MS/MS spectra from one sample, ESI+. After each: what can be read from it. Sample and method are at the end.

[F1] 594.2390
'353.2450' '100' = C24H33O2+ | '307.2410' '56' = C23H31+ | '335.2354' '56' = C24H31O+ | '325.2529' '44' = C23H33O+ | '354.2521' '26' | '423.2161' '22' | '371.2543' '19' | '213.1630' '19' = C16H21+ | '271.1672' '17' = C18H23O2+ | '199.1500' '16' = C12H23S+ | '243.1387' '15' = C16H19O2+ | '126.0250' '15' | '208.0652' '15' = C7H14NO4S+ | '451.2172' '14' | '405.2097' '14' | '336.2416' '14' | '496.2709' '14' = C26H42NO6S+ | '245.1498' '13' | '460.2562' '13' | '147.1168' '13' = C11H15+ | '197.1338' '12' = C15H17+ | '159.1162' '12' = C12H15+
Likely formula C26H43NO10S2 ([M+H]+, ion C26H44NO10S2+). Class: Steroids and steroid derivatives. Estimated probability 0.92. RT 189 s.
Possible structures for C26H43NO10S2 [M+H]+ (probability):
  CC(CCC(=O)NCCS(=O)(=O)O)C1CCC2C3C(O)CC4CC(OS(=O)(=O)O)CCC4(C)C3CC(=O)C12C (in silico), p=0.15
  CC(CCC(=O)NCCS(=O)(=O)O)C1CCC2C3C(OS(=O)(=O)O)CC4CC(O)CCC4(C)C3CC(=O)C12C (in silico), p=0.03
  not listed, p=0.82

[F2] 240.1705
'208.1447' '100' = C11H18N3O+ | '137.1081' '36' = C8H13N2+ | '180.1519' '31' | '209.1521' '15' = C11H19N3O+• | '114.0678' '8' | '137.0812' '6' | '240.1699' '5' = C12H22N3O2+ (precursor) | '222.1614' '5' = C12H20N3O+ | '181.1554' '4' | '151.1264' '4' | '138.1158' '4' | '105.0662' '3' | '182.1259' '3' | '127.1144' '2' | '222.1329' '2' | '223.1687' '2' | '124.0873' '2' | '210.1452' '2' | '139.1187' '2' | '98.0986' '2' | '208.0810' '2' | '95.0858' '2'
Likely formula C12H21N3O2 ([M+H]+, ion C12H22N3O2+). Estimated probability 0.95. RT 223 s.

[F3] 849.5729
'371.2558' '100' = C24H35O3+ | '353.2458' '95' = C24H33O2+ | '389.2672' '55' = C24H37O4+ | '372.2596' '27' | '354.2484' '25' | '407.2767' '20' = C24H39O5+ | '390.2693' '13' | '425.2878' '11' = C24H41O6+ | '255.2104' '7' = C19H27+ | '408.2809' '6' | '341.2492' '4' = C23H33O2+ | '373.2648' '4' | '355.2517' '3' | '335.2361' '3' | '359.2578' '3' | '245.1545' '3' | '426.2893' '3' | '391.2758' '2' | '253.1912' '2' | '271.1690' '2' | '243.1367' '2' | '273.2181' '2'
The ion is C48H81O12+. Class: Steroids and steroid derivatives. Estimated probability 1.00. RT 269 s.

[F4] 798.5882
'355.2611' '100' = C24H35O2+ | '373.2719' '61' = C24H37O3+ | '431.2760' '26' | '356.2645' '22' | '374.2772' '18' | '337.2510' '8' = C24H33O+ | '413.2648' '8' | '391.2790' '7' | '411.2523' '5' = C26H35O4+ | '357.2650' '3' | '338.2593' '3' | '392.2855' '3' | '245.1541' '2' | '375.2739' '2' | '213.1648' '2' | '247.1672' '2' | '454.2909' '2' | '227.1806' '2' | '373.1572' '2' | '781.5651' '2' | '273.1884' '2' | '309.2535' '2'
The ion is C48H80NO8+. Another ion of the same compound would help confirm this. Estimated probability 0.93. RT 323 s.

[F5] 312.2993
'312.2990' '100' = C18H38N3O+ (precursor) | '212.2375' '78' = C14H30N+ | '294.2901' '24' = C18H36N3+ | '251.2480' '12' = C16H31N2+ | '213.2411' '11' | '295.2952' '5' | '268.2726' '3' | '252.2573' '2' | '256.2629' '2' | '294.2215' '1' | '296.2969' '1' | '214.2454' '1' | '226.2524' '1' | '238.2519' '1'
Ion C18H38N3O+; neutral C18H37N3O, RDBE 2; structure open. RT 332 s.

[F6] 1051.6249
'341.3032' '100' = C21H41O3+ | '524.3663' '34' | '421.2700' '30' | '526.3160' '24' | '342.3085' '21' | '184.0721' '16' = C5H15NO4P+ | '508.3073' '13' | '525.3765' '12' | '155.0125' '10' | '354.3044' '9' | '106.0496' '9' = C3H8NO3+ | '260.0449' '7' = C6H16NO6P2+ | '422.2756' '7' | '104.1087' '7' | '527.3004' '6' | '548.2975' '5' | '570.2769' '4' | '483.2453' '3' | '509.3022' '3' | '343.3185' '3' | '267.2564' '3' | '506.3604' '3'
The ion is C48H97N2O18P2+. Class: Glycerophospholipids. Estimated probability 0.93. RT 390 s.

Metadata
Source given for the study: animalia
Instrument: maXis
Preparation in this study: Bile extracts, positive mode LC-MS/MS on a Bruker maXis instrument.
Material: bile
Method: positive mode LC-MS/MS, maXis
Title: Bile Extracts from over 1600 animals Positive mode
